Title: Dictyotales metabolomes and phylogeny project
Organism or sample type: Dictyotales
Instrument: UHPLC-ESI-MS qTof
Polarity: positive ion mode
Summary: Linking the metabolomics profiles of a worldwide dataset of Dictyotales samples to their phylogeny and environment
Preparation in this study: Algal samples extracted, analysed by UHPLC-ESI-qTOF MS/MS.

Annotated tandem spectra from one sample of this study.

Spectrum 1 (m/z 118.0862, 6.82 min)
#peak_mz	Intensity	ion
47.0134	12	CH3O2+ (loss of C4H9N)
54.9832	6
55.0542	25	C4H7+ (loss of CH5NO2)
56.9649	12
57.0329	12	C3H5O+ (loss of C2H7NO)
57.9349	18
58.0643	67	C3H8N+ (loss of C2H4O2)
59.0726	10
60.0340	9
60.0441	65	C2H6NO+ (loss of C3H6O)
72.0806	25	C4H10N+ (loss of CH2O2)
73.0832	6
76.9304	8
90.9483	15
96.9946	16
97.0076	31
105.0430	7
107.9711	9
109.8966	18
110.9574	9
113.9614	7
118.0865	100	precursor
Interpretation: Composition C5H12NO2+; not identified further.

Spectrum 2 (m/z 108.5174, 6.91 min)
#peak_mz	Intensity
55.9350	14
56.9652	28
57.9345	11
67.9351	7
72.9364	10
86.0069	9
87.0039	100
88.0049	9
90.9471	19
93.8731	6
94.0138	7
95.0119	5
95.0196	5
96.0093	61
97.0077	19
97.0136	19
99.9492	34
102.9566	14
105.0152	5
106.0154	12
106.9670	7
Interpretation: No confident match or formula.

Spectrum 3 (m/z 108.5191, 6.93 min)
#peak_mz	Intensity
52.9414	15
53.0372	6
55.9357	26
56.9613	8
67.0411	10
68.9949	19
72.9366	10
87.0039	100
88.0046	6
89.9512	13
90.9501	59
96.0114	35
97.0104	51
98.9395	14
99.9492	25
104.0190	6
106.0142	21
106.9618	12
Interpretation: No confident match or formula.

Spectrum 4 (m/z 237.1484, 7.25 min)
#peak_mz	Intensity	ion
79.0537	13	C6H7+ (loss of C8H14O3)
81.0691	11	C6H9+ (loss of C8H12O3)
85.0285	26	C4H5O2+ (loss of C10H16O)
91.0544	39	C7H7+ (loss of C7H14O3)
93.0684	13
95.0484	19	C6H7O+ (loss of C8H14O2)
105.0693	22	C8H9+ (loss of C6H12O3)
107.0858	16	C8H11+ (loss of C6H10O3)
109.0644	34	C7H9O+ (loss of C7H12O2)
117.0721	11
119.0835	17
121.0660	23
131.0859	11	C10H11+ (loss of C4H10O3)
135.0801	27	C9H11O+ (loss of C5H10O2)
137.0621	25
144.0938	21	C11H12+•
159.1158	60	C12H15+ (loss of C2H6O3)
163.0749	17	C10H11O2+ (loss of C4H10O)
177.1291	16
181.0854	61	C10H13O3+ (loss of C4H8)
219.1373	29	C14H19O2+ (loss of H2O)
237.1490	100	precursor
Interpretation: Composition C14H21O3+; not identified further.

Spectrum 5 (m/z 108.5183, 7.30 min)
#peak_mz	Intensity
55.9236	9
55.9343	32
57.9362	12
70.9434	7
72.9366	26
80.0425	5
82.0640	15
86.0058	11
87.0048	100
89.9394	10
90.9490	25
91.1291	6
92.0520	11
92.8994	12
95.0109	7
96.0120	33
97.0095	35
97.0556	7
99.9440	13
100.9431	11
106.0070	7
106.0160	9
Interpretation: Unknown.

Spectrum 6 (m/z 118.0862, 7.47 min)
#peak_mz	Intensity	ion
55.0548	31	C4H7+ (loss of CH5NO2)
56.0586	12
58.0648	100	C3H8N+ (loss of C2H4O2)
59.0731	23
60.0442	96	C2H6NO+ (loss of C3H6O)
72.0811	22	C4H10N+ (loss of CH2O2)
76.9320	9
90.9491	9
91.0541	10
92.0534	33
92.0925	13
92.9459	18
97.0082	18
101.0708	9
107.9749	15
108.9572	18
110.9572	21
113.0110	10
113.9653	28
113.9724	24
116.0512	16
118.0862	85	precursor
Interpretation: Composition C5H12NO2+; not identified further.

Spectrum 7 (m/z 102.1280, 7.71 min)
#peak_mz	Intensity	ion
46.0646	7	C2H8N+ (loss of C4H8)
56.0507	4
58.0646	67	C3H8N+ (loss of C3H8)
70.0133	6
72.0800	10	C4H10N+ (loss of C2H6)
74.0966	14	C4H12N+ (loss of C2H4)
77.9395	4
78.0088	4
88.0232	14
95.0188	4
97.0076	6
99.0014	9
102.1275	100	precursor
Interpretation: Likely formula C6H15N ([M+H]+, ion C6H16N+). Likely class: Organonitrogen compounds.
Chance of each structure for C6H15N [M+H]+: Triethylamine, CCN(CC)CC, p=0.38; something else, p=0.62

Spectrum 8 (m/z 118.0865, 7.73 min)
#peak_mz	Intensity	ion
55.0544	6	C4H7+ (loss of CH5NO2)
56.0496	17	C3H6N+ (loss of C2H6O2)
58.0658	95	C3H8N+ (loss of C2H4O2)
59.0728	18
60.0440	35	C2H6NO+ (loss of C3H6O)
72.0793	5
72.9382	5
85.0100	7
89.9643	11
90.9082	17
91.0548	6
91.9628	10
92.0574	6
96.9948	7
97.0100	30
107.9771	7
108.9608	61
110.0029	9
113.0247	7
113.9666	16
115.0541	13
118.0853	100	precursor
Interpretation: Composition C5H12NO2+; not identified further.

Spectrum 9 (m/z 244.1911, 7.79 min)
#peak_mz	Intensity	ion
55.0547	28	C4H7+ (loss of C9H19NO3)
79.0543	17	C6H7+ (loss of C7H19NO3)
81.0689	37	C6H9+ (loss of C7H17NO3)
83.0849	26	C6H11+ (loss of C7H15NO3)
93.0697	32	C7H9+ (loss of C6H17NO3)
95.0851	42	C7H11+ (loss of C6H15NO3)
97.0668	16
97.1017	48	C7H13+ (loss of C6H13NO3)
107.0854	25	C8H11+ (loss of C5H15NO3)
111.0802	20	C7H11O+ (loss of C6H15NO2)
114.0930	18
120.0801	30
121.1008	18	C9H13+ (loss of C4H13NO3)
124.1121	18	C8H14N+ (loss of C5H12O3)
163.1474	51	C12H19+ (loss of CH7NO3)
180.1749	69	C12H22N+ (loss of CH2O2 + H2O)
181.1622	22
198.1842	39	C12H24NO+ (loss of CH2O2)
217.1314	14
226.1795	100	C13H24NO2+ (loss of H2O)
227.1606	15
227.1859	20
Interpretation: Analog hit: Brassylic acid | O=C(O)CCCCCCCCCCCC(=O)O | [M+H]+ | delta -0.9840 | +HN -O. Likely C13H25NO3, observed as [M+H]+. The link is tentative.

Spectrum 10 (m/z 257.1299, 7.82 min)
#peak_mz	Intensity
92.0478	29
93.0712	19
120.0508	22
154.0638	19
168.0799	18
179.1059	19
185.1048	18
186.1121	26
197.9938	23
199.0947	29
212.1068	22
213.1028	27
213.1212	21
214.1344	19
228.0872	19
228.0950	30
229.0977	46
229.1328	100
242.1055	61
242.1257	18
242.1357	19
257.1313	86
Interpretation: Unassigned.

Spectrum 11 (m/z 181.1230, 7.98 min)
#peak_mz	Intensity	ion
79.0537	12	C6H7+ (loss of C5H10O2)
81.0703	26	C6H9+ (loss of C5H8O2)
91.0539	59	C7H7+ (loss of C4H10O2)
93.0706	48	C7H9+ (loss of C4H8O2)
95.0844	26
105.0703	28	C8H9+ (loss of C3H8O2)
107.0856	100	C8H11+ (loss of C3H6O2)
108.9590	12
108.9648	13
115.0571	14
119.0833	13
120.0904	12
121.1023	21
123.0838	17
131.9747	17
133.1036	15
135.1171	83	C10H15+ (loss of CH2O2)
136.1188	14
139.0755	15	C8H11O2+ (loss of C3H6)
157.0611	16
163.1113	40	C11H15O+ (loss of H2O)
181.1227	73	precursor
Interpretation: Likely formula C11H16O2 ([M+H]+, ion C11H17O2+).
Chance of each structure for C11H16O2 [M+H]+: Dihydroactinidiolide, CC1(C)CCCC2(C)OC(=O)C=C12, p=0.13; something else, p=0.87

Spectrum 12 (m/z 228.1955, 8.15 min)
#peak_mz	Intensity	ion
55.0540	39	C4H7+ (loss of C9H19NO2)
67.0543	11	C5H7+ (loss of C8H19NO2)
69.0689	14	C5H9+ (loss of C8H17NO2)
81.0695	43	C6H9+ (loss of C7H17NO2)
83.0877	26
84.9632	10
91.0541	20	C7H7+ (loss of C6H19NO2)
95.0851	100	C7H11+ (loss of C6H15NO2)
96.0901	10
97.0647	11	C6H9O+ (loss of C7H17NO)
97.1013	12	C7H13+ (loss of C6H13NO2)
105.0683	11
109.1027	64
119.0872	12
123.1152	16
125.0666	11
151.1446	10
153.9595	11
163.9653	10
181.0954	27
181.9504	11
195.1097	10
Interpretation: Composition C13H26NO2+; not identified further.

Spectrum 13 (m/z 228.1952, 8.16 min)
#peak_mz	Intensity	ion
55.0539	21	C4H7+ (loss of C9H19NO2)
67.0545	17	C5H7+ (loss of C8H19NO2)
69.0719	9
80.0721	6
81.0696	22	C6H9+ (loss of C7H17NO2)
83.0856	21	C6H11+ (loss of C7H15NO2)
85.0643	9	C5H9O+ (loss of C8H17NO)
91.0536	20	C7H7+ (loss of C6H19NO2)
93.0713	13
95.0861	100	C7H11+ (loss of C6H15NO2)
96.0889	10
97.0638	5	C6H9O+ (loss of C7H17NO)
97.1011	14	C7H13+ (loss of C6H13NO2)
105.0690	11	C8H9+ (loss of C5H17NO2)
107.0848	9	C8H11+ (loss of C5H15NO2)
109.1015	46	C8H13+ (loss of C5H13NO2)
119.0854	7	C9H11+ (loss of C4H15NO2)
123.0867	6
123.1179	13
145.9345	5
175.1503	15
181.1054	6
Interpretation: Composition C13H26NO2+; not identified further.

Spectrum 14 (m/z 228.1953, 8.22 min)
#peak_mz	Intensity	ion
55.0544	34	C4H7+ (loss of C9H19NO2)
67.0543	20	C5H7+ (loss of C8H19NO2)
69.0700	9	C5H9+ (loss of C8H17NO2)
79.0543	7	C6H7+ (loss of C7H19NO2)
81.0701	46	C6H9+ (loss of C7H17NO2)
82.0738	4
83.0857	22	C6H11+ (loss of C7H15NO2)
91.0547	5	C7H7+ (loss of C6H19NO2)
93.0694	6	C7H9+ (loss of C6H17NO2)
95.0856	100	C7H11+ (loss of C6H15NO2)
96.0886	6
97.1013	17	C7H13+ (loss of C6H13NO2)
99.0795	3
109.1011	52	C8H13+ (loss of C5H13NO2)
110.1042	4
119.0854	4	C9H11+ (loss of C4H15NO2)
123.1161	8	C9H15+ (loss of C4H11NO2)
133.1007	6	C10H13+ (loss of C3H13NO2)
137.0955	3
149.1360	3
175.1491	16	C13H19+ (loss of 2 H2O + NH3)
193.1586	4	C13H21O+ (loss of H2O + NH3)
Interpretation: Composition C13H26NO2+; not identified further.

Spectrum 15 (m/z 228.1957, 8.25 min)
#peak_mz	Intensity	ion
55.0542	44	C4H7+ (loss of C9H19NO2)
67.0540	32	C5H7+ (loss of C8H19NO2)
69.0699	14	C5H9+ (loss of C8H17NO2)
79.0538	11	C6H7+ (loss of C7H19NO2)
81.0697	41	C6H9+ (loss of C7H17NO2)
83.0854	26	C6H11+ (loss of C7H15NO2)
85.0658	4
93.0696	11	C7H9+ (loss of C6H17NO2)
95.0854	100	C7H11+ (loss of C6H15NO2)
96.0884	5
97.0650	5	C6H9O+ (loss of C7H17NO)
97.1013	16	C7H13+ (loss of C6H13NO2)
105.0700	4
107.0863	6	C8H11+ (loss of C5H15NO2)
109.1012	58	C8H13+ (loss of C5H13NO2)
110.1053	5
111.0801	4	C7H11O+ (loss of C6H15NO)
119.0854	5	C9H11+ (loss of C4H15NO2)
123.1167	15	C9H15+ (loss of C4H11NO2)
133.1007	7	C10H13+ (loss of C3H13NO2)
175.1487	14	C13H19+ (loss of 2 H2O + NH3)
193.1587	5	C13H21O+ (loss of H2O + NH3)
Interpretation: Composition C13H26NO2+; not identified further.

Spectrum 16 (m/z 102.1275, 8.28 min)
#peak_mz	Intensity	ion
45.0327	4
46.0652	5	C2H8N+ (loss of C4H8)
56.9649	7
57.0352	3
58.0661	51	C3H8N+ (loss of C3H8)
59.0602	4
59.9305	4
71.0303	3
71.9042	6
72.0820	3
74.0966	24	C4H12N+ (loss of C2H4)
74.9740	3
75.1005	7
78.0476	5
88.0234	7
95.0173	3
95.0310	5
97.0084	6
98.0022	4
99.0048	3
100.0258	13
102.1278	100	precursor
Interpretation: Likely formula C6H15N ([M+H]+, ion C6H16N+). Likely class: Organonitrogen compounds.
Chance of each structure for C6H15N [M+H]+: Triethylamine, CCN(CC)CC, p=0.36; hexylamine, CCCCCCN, p=0.29; methanidyl(pentan-2-yl)azanium, [CH2-][NH2+]C(C)CCC, p=0.10; something else, p=0.25

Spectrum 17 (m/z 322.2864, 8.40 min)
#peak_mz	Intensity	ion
95.0605	100	C5H7N2+
96.0620	8
112.0869	76	C5H10N3+
322.2855	34	precursor
Interpretation: Level 2: histamine-C14:0 | C19H35N3O | [M+H]+ | CCCCCCCCCCCCCC(=O)NCCc1ncc[nH]1 Chain isomers are possible.

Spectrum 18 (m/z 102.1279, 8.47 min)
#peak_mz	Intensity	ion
46.0650	15	C2H8N+ (loss of C4H8)
46.0743	5
53.0021	8
56.9638	11
58.0652	100	C3H8N+ (loss of C3H8)
59.0610	10
59.0707	26
68.9962	4
70.0112	6
72.0786	4
74.0963	33	C4H12N+ (loss of C2H4)
74.1044	5
74.9765	8
77.0102	14
80.0350	6
81.0346	20
87.0024	4
88.0229	7
92.9839	5
97.0067	28
97.0408	6
102.1275	76	precursor
Interpretation: Likely formula C6H15N ([M+H]+, ion C6H16N+). Likely class: Organonitrogen compounds.
Chance of each structure for C6H15N [M+H]+: hexylamine, CCCCCCN, p=0.39; Triethylamine, CCN(CC)CC, p=0.23; something else, p=0.38

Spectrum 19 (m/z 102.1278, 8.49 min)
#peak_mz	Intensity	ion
46.0647	2	C2H8N+ (loss of C4H8)
56.9645	5
57.0697	6	C4H9+ (loss of C2H7N)
57.9332	2
58.0417	4
58.0648	29	C3H8N+ (loss of C3H8)
60.0431	5
60.0638	4
73.0845	4
74.0968	18	C4H12N+ (loss of C2H4)
74.9727	3
75.0998	4
75.8731	3
88.0237	6
93.9814	4
94.9393	2
97.0277	3
98.0062	3
100.0503	4
102.1282	100	precursor
Interpretation: Likely formula C6H15N ([M+H]+, ion C6H16N+). Likely class: Organonitrogen compounds.
Chance of each structure for C6H15N [M+H]+: Triethylamine, CCN(CC)CC, p=0.36; hexylamine, CCCCCCN, p=0.09; N,N-dimethylbutylamine, CCCCN(C)C, p=0.03; something else, p=0.52

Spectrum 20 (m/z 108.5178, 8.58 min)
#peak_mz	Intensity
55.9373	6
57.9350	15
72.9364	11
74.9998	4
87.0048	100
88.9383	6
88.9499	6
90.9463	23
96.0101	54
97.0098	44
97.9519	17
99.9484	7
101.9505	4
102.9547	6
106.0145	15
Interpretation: Unassigned.

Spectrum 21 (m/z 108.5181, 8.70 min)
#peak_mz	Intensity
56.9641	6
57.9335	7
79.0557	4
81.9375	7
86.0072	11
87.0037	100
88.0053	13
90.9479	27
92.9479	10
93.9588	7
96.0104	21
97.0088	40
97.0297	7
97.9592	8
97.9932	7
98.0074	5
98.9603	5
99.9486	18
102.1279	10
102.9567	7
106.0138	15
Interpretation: Not annotated.

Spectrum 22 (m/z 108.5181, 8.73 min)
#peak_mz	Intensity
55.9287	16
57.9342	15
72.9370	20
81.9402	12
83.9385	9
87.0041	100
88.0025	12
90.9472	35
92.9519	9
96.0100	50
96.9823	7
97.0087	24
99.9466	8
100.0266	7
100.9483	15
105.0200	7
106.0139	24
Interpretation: Unassigned.

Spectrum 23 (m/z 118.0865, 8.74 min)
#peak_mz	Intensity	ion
53.9383	10
55.0537	49	C4H7+ (loss of CH5NO2)
55.9310	10
55.9347	12
58.0651	100	C3H8N+ (loss of C2H4O2)
59.0732	77
60.0441	20	C2H6NO+ (loss of C3H6O)
61.0399	10
72.0793	29
73.0850	8
79.0233	11
85.0962	7
89.0362	11
92.9482	8
108.9630	31
108.9746	8
110.9611	14
112.9863	8
113.9585	14
113.9687	32
114.9792	8
118.0860	88	precursor
Interpretation: Composition C5H12NO2+; not identified further.

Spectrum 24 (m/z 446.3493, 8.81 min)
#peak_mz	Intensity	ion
57.0701	2	C4H9+
58.0638	1
60.0805	1
81.0727	1
85.1016	2	C6H13+
95.0852	2	C7H11+
100.1118	9	C6H14N+
144.1024	8	C7H14NO2+
144.1131	2
145.1126	1
171.1602	1
211.2042	1
236.1489	17	C10H22NO5+
236.1618	5
237.1535	1
247.1440	3
248.1436	1
279.1250	1
285.2439	3	C17H33O3+ (loss of C7H15NO3)
345.1984	1
444.2794	1
446.3491	100	precursor
Interpretation: Level 3: LDGTS 14:0 | C24H47NO6 | [M+H]+.

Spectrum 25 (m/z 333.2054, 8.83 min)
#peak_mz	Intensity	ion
91.0541	8	C7H7+
93.0708	10	C7H9+
105.0702	26	C8H9+
107.0856	12	C8H11+
109.0648	30	C7H9O+
119.0861	19	C9H11+
121.1010	20	C9H13+
125.0960	14	C8H13O+
133.1020	9	C10H13+
143.0840	8
145.1007	10	C11H13+ (loss of C9H16O4)
149.0960	100	C10H13O+ (loss of C10H16O3)
150.1012	10
157.1010	18	C12H13+ (loss of C8H16O4)
171.1163	12	C13H15+ (loss of C7H14O4)
182.1080	9
189.1269	22	C13H17O+ (loss of C7H12O3)
197.1315	18	C15H17+ (loss of C5H12O4)
211.1463	8
212.1570	8
213.1622	9
255.1751	26	C18H23O+ (loss of C2H6O3)
Interpretation: Composition C20H29O4+; not identified further.
